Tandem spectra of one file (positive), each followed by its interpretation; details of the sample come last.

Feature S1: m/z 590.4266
104.107 21
121.065 24 C8H9O+
131.070 5 C6H11O3+
133.086 100
146.982 5
147.081 13 C10H11O+
149.096 6 C10H13O+
163.112 4
165.091 34 C10H13O2+
167.107 2
177.112 21
191.106 4 C12H15O2+
193.122 3
209.117 11 C12H17O3+
221.139 3
247.206 46 C17H27O+
273.221 6 C19H29O+
291.232 77 C19H31O2+
335.259 5
447.259 6 C22H39O9+
531.248 42
573.403 3
Composition C31H60NO9+; not identified further. RT = 900 s

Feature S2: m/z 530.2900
91.055 13 C7H7+
93.070 12 C7H9+
95.086 12 C7H11+
103.039 100 C4H7O3+
105.070 12 C8H9+
107.086 10 C8H11+
109.102 7 C8H13+
117.070 8 C9H9+
119.086 24 C9H11+
121.101 12 C9H13+
131.086 12 C10H11+
133.086 6 C6H13O3+
133.101 16 C10H13+
147.117 6 C11H15+
157.050 30 C7H9O4+
157.101 9 C12H13+
171.117 6 C13H15+
203.179 20 C15H23+
225.111 6 C12H17O4+
269.227 9 C20H29+
330.280 11 C22H36NO+
389.267 24
Likely formula C26H44NO8P ([M+H]+, ion C26H45NO8P+). RT = 958 s.
Possible structures for C26H44NO8P [M+H]+ (probability): CCCCCC=CCC=CCC=CCC=CCCCC(=O)OCC(COP(=O)(O)OCCN)OC=O (in silico), p=0.07; CCCCCC=CCC=CCC=CCC=CCCCC(=O)OC(COC=O)COP(=O)(O)OCCN (in silico), p=0.06; none of these, p=0.87

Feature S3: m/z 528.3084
91.054 5 C7H7+
93.070 6 C7H9+
95.086 7 C7H11+
98.985 3
100.112 3
105.070 5 C8H9+
107.086 6 C8H11+
109.101 4 C8H13+
119.086 6 C9H11+
121.101 7 C9H13+
131.086 5 C10H11+
133.101 6 C10H13+
135.117 4 C10H15+
145.102 6 C11H13+
147.117 4 C11H15+
149.133 2
159.117 3
173.021 3
313.252 3
356.295 10 C24H38NO+
387.290 100 C25H39O3+
469.271 4
Level 3: LPE 22:5 | C27H46NO7P | [M+H]+. RT = 973 s

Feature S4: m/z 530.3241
91.054 17 C7H7+
93.070 18 C7H9+
95.086 22 C7H11+
98.984 11 H4O4P+
105.070 17 C8H9+
107.086 17 C8H11+
109.101 11 C8H13+
117.070 9 C9H9+
119.086 18 C9H11+
121.101 16 C9H13+
131.086 12 C10H11+
133.101 15 C10H13+
135.117 10 C10H15+
145.102 9 C11H13+
147.117 8 C11H15+
159.117 6 C12H15+
161.133 6 C12H17+
173.021 7 C3H10O6P+
203.179 5 C15H23+
315.269 6 C22H35O+
358.312 24 C24H40NO+
389.306 100 C25H41O3+
LPE 22:4, C27H48NO7P, [M+H]+; lysophosphatidylethanolamine by its class-specific fragments. RT = 1164 s

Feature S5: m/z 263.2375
93.070 2 C7H9+
95.086 12 C7H11+
107.086 2 C8H11+
109.101 12 C8H13+
113.096 2 C7H13O+
119.086 2 C9H11+
121.101 5 C9H13+
123.117 8 C9H15+
133.101 3 C10H13+
135.117 4 C10H15+
137.132 5 C10H17+
147.117 4 C11H15+
149.132 4 C11H17+
151.148 4 C11H19+
161.133 4 C12H17+
163.148 5 C12H19+
165.164 7 C12H21+
175.148 4 C13H19+
179.180 2 C13H23+
189.164 2 C14H21+
245.227 23 C18H29+
263.237 100 C18H31O+ (precursor)
Composition C18H31O+; not identified further. RT = 1237 s

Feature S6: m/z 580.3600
95.086 5 C7H11+
97.101 3
99.044 14 C5H7O2+
104.107 4 C5H14NO+
109.101 4 C8H13+
111.117 2
123.117 4
124.076 10 C7H10NO+
142.087 2
173.081 5 C8H13O4+
184.073 10 C5H15NO4P+
254.957 3
258.003 3
267.269 4 C18H35O+
281.998 3
282.022 3
310.311 3
314.030 4
341.305 5 C21H41O3+
395.316 14 C24H43O4+
439.342 100 C26H47O5+
524.264 9
Composition C28H55NO9P+; not identified further. RT = 1384 s

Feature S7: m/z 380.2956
212.107 3 C14H14NO+
268.170 18 C18H22NO+
321.210 2
324.232 12 C22H30NO+
380.295 100 C26H38NO+ (precursor)
Likely formula C26H37NO ([M+H]+, ion C26H38NO+). RT = 1514 s.
Possible structures for C26H37NO [M+H]+ (probability): 2-phenyl-N-(2,4,6-tritert-butylphenyl)acetamide, CC(C)(C)c1cc(C(C)(C)C)c(NC(=O)Cc2ccccc2)c(C(C)(C)C)c1, p=0.22; Cc1ccc(C(=O)Nc2c(C(C)(C)C)cc(C(C)(C)C)cc2C(C)(C)C)cc1 (in silico), p=0.04; none of these, p=0.74

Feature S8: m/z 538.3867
104.107 51 C5H14NO+
149.045 3
184.073 100 C5H15NO4P+
258.110 2
283.049 2
299.062 3
301.059 3
355.321 3
417.035 3
520.377 11 C27H55NO6P+
538.387 19 C27H57NO7P+ (precursor)
Lipid: LPC 19:0 (C27H56NO7P, [M+H]+). RT = 1518 s

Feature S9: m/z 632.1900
209.064 8
222.978 25
224.026 20
224.968 35
226.056 10 C6H12NO8+
299.177 7
357.088 22
359.075 14
371.178 10
372.169 9
373.094 100
374.136 40
375.163 44
392.244 9
447.199 33
448.144 17
449.087 36
491.493 8
596.292 10
597.163 72
614.179 27 C26H30F2N3O12+
615.218 22
Formula C26H31F2N3O13 ([M+H]+), rings plus double bonds: 12. No structure assigned. RT = 1713 s

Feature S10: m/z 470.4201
106.086 5 C4H12NO2+
227.201 11 C14H27O2+
270.243 100 C16H32NO2+
288.253 10 C16H34NO3+
Composition C28H56NO4+; not identified further. RT = 2116 s

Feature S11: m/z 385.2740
91.054 46 C7H7+
93.070 50 C7H9+
95.086 38 C7H11+
103.076 30 C5H11O2+
105.070 43 C8H9+
107.086 31 C8H11+
109.101 14 C8H13+
117.070 28 C9H9+
119.086 45 C9H11+
121.101 19 C9H13+
129.070 14 C10H9+
131.085 40 C10H11+
133.101 29 C10H13+
143.086 12 C11H11+
145.101 28 C11H13+
147.117 17 C11H15+
157.102 11 C12H13+
159.117 18 C12H15+
161.132 10 C12H17+
173.133 12 C13H17+
324.327 12
385.273 100 C25H37O3+ (precursor)
Composition C25H37O3+; not identified further. RT = 2244 s

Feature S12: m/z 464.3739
97.066 16 C6H9O+
99.045 23 C5H7O2+
100.112 100 C6H14N+
106.851 17
147.820 13
149.024 34 C8H5O3+
152.876 16
171.138 55 C10H19O2+
173.795 13
173.805 13
183.824 15
238.915 16
244.090 19
256.226 14
348.106 16
382.996 19
446.332 23
Composition C28H50NO4+; not identified further. RT = 2337 s

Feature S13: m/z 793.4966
95.086 2
176.992 4 C3H7NaO5P+
195.003 100 C3H9NaO6P+
198.974 3
313.274 10 C19H37O3+
575.503 3
576.507 19
599.503 9
621.486 26
639.495 2
793.490 3
Likely formula C42H75O10P ([M+Na]+, ion C42H75NaO10P+). Class: Glycerophospholipids. RT = 2535 s

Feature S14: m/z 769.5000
176.993 2
195.003 100 C3H9NaO6P+
575.504 23
597.485 13
769.500 7 C40H75NaO10P+ (precursor)
Likely formula C40H75O10P ([M+Na]+, ion C40H75NaO10P+). RT = 2543 s

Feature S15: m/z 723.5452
146.982 13 C2H5NaO4P+
500.483 3
518.494 3
540.475 100 C34H63NNaO2+
664.468 35 C36H68NNaO6P+
723.541 3 C39H77N2NaO6P+ (precursor)
[M+Na]+ of SM 34:2;O2, C39H77N2O6P. RT = 2665 s

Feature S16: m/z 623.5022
91.054 99 C7H7+
93.070 63 C7H9+
95.086 100 C7H11+
97.101 16 C7H13+
105.070 67 C8H9+
107.086 29 C8H11+
109.101 56 C8H13+
117.070 64 C9H9+
119.086 58 C9H11+
121.101 16 C9H13+
123.117 22 C9H15+
129.070 29 C10H9+
131.086 74 C10H11+
133.101 28 C10H13+
143.086 23 C11H11+
145.101 36 C11H13+
147.117 13 C11H15+
157.101 15 C12H13+
159.117 22 C12H15+
171.117 11 C13H15+
184.073 60 C9H12O4+•
185.077 11
The ion is best explained as C41H67O4+. RT = 3086 s

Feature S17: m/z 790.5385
91.054 9 C7H7+
93.070 9 C7H9+
95.086 12 C7H11+
97.101 5 C7H13+
105.070 7 C8H9+
107.086 6 C8H11+
109.101 8 C8H13+
117.070 6 C9H9+
119.086 8 C9H11+
121.101 10 C9H13+
131.086 10 C10H11+
133.101 5 C10H13+
135.117 8 C10H15+
145.101 5 C11H13+
159.117 5 C12H15+
184.073 10 C5H15NO4P+
247.242 4
265.253 11 C18H33O+
339.290 10 C21H39O3+
354.279 6 C24H36NO+
385.274 4
649.519 100 C43H69O4+
Composition C45H77NO8P+; not identified further. Class: Glycerophospholipids. RT = 3115 s

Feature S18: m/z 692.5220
95.086 10 C7H11+
97.101 3
109.101 8 C8H13+
123.117 4
125.000 2
137.133 3
184.073 100 C5H15NO4P+
239.237 10 C16H31O+
282.279 5 C18H36NO+
313.274 5 C19H37O3+
551.503 65 C35H67O4+
Composition C37H75NO8P+; not identified further. Class: Glycerophospholipids. RT = 3300 s

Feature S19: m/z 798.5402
93.070 3
95.086 5 C7H11+
97.065 3
120.966 32
121.101 4
135.117 4
145.998 8 C2H6NNaO3P+
164.008 40 C2H8NNaO4P+
176.992 5 C3H7NaO5P+
184.073 100
185.077 11
186.078 4
307.300 19 C21H39O+
414.274 3
427.260 3
445.269 5 C21H43NaO6P+
487.222 28 C25H37NaO6P+
635.539 7
657.521 68
675.533 10
755.499 57 C43H73NaO7P+
798.537 5 C45H78NNaO7P+ (precursor)
Composition C45H78NNaO7P+; not identified further. RT = 3415 s

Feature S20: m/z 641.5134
95.086 13 C7H11+
109.101 13 C8H13+
119.086 7 C9H11+
121.101 8 C9H13+
131.086 7 C10H11+
133.101 8 C10H13+
145.102 9 C11H13+
159.117 9 C12H15+
161.132 9 C12H17+
171.117 8 C13H15+
173.132 8 C13H17+
199.148 9 C15H19+
201.164 8 C15H21+
213.164 16 C16H21+
227.180 17 C17H23+
269.227 22 C20H29+
283.247 17
293.227 45 C22H29+
311.238 100 C22H31O+
313.274 67 C19H37O3+
385.276 11 C25H37O3+
641.514 78 C41H69O5+ (precursor)
Tentative composition C41H69O5+. RT = 3433 s

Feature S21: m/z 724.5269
93.070 12 C7H9+
95.086 22 C7H11+
97.065 11 C6H9O+
97.101 11 C7H13+
107.086 12 C8H11+
109.101 15 C8H13+
119.086 11 C9H11+
120.966 73
121.101 19 C9H13+
135.117 15 C10H15+
145.998 12 C2H6NNaO3P+
164.008 100 C2H8NNaO4P+
184.073 14
203.180 11 C15H23+
266.285 18 C18H36N+
279.268 46 C19H35O+
361.274 43 C23H37O3+
364.261 20
441.238 31 C21H39NaO6P+
561.524 27
583.506 28 C37H68NaO3+
681.484 67 C37H71NaO7P+
Composition C39H76NNaO7P+; not identified further. RT = 3439 s

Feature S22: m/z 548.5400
252.264 3
264.269 100 C18H34N+
264.874 8
282.278 9 C18H36NO+
284.336 5
518.578 17
530.581 98
531.253 4
[M+H-H2O]+ of Cer 18:1;O2/18:0, C36H71NO3 (rule-based lipid annotation). RT = 3464 s

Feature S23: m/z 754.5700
93.070 7 C7H9+
95.086 17 C7H11+
105.070 4 C8H9+
107.086 6 C8H11+
109.101 10 C8H13+
119.086 5 C9H11+
121.101 8 C9H13+
123.117 4 C9H15+
131.086 4
133.101 5 C10H13+
135.117 6 C10H15+
146.982 4
266.284 12 C18H36N+
294.315 12 C20H40N+
362.277 6
363.289 82 C23H39O3+
364.261 20 C18H39NO4P+
365.305 16 C23H41O3+
367.320 4 C23H43O3+
390.290 4
391.321 100 C25H43O3+
392.293 18 C20H43NO4P+
Composition C43H81NO7P+; not identified further. RT = 3521 s

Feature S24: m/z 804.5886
91.054 8 C7H7+
93.070 9 C7H9+
95.086 7 C7H11+
107.086 6 C8H11+
109.101 3
117.070 5 C9H9+
119.086 8 C9H11+
120.966 5
121.101 6 C9H13+
131.086 8 C10H11+
133.101 6 C10H13+
143.086 3
145.101 5 C11H13+
147.117 4
159.117 4
164.008 5
184.073 69 C5H15NO4P+
322.347 22 C22H44N+
385.274 100 C25H37O3+
420.324 28 C22H47NO4P+
760.535 3
761.539 3
Composition C47H83NO7P+; not identified further. RT = 3584 s

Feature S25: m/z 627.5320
91.054 14 C7H7+
93.070 10 C7H9+
95.086 29 C7H11+
97.101 9 C7H13+
105.070 18 C8H9+
107.086 8 C8H11+
109.101 18 C8H13+
119.086 18 C9H11+
121.101 11 C9H13+
123.117 11 C9H15+
131.086 9 C10H11+
133.101 14 C10H13+
135.117 7 C10H15+
145.101 8 C11H13+
147.117 9 C11H15+
203.179 13 C15H23+
269.227 9 C20H29+
293.227 11 C22H29+
311.237 26 C22H31O+
315.268 8 C22H35O+
341.305 51 C21H41O3+
627.533 100 C41H71O4+ (precursor)
Likely formula C41H72O5 ([M+H-H2O]+, ion C41H71O4+). RT = 3600 s

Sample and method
Source: Mus musculus
MS platform: LTQ Orbitrap Velos
Method: lipidomics LC-MS/MS positive mode, LTQ Orbitrap Velos
Time: 4 days
Material: lung
Data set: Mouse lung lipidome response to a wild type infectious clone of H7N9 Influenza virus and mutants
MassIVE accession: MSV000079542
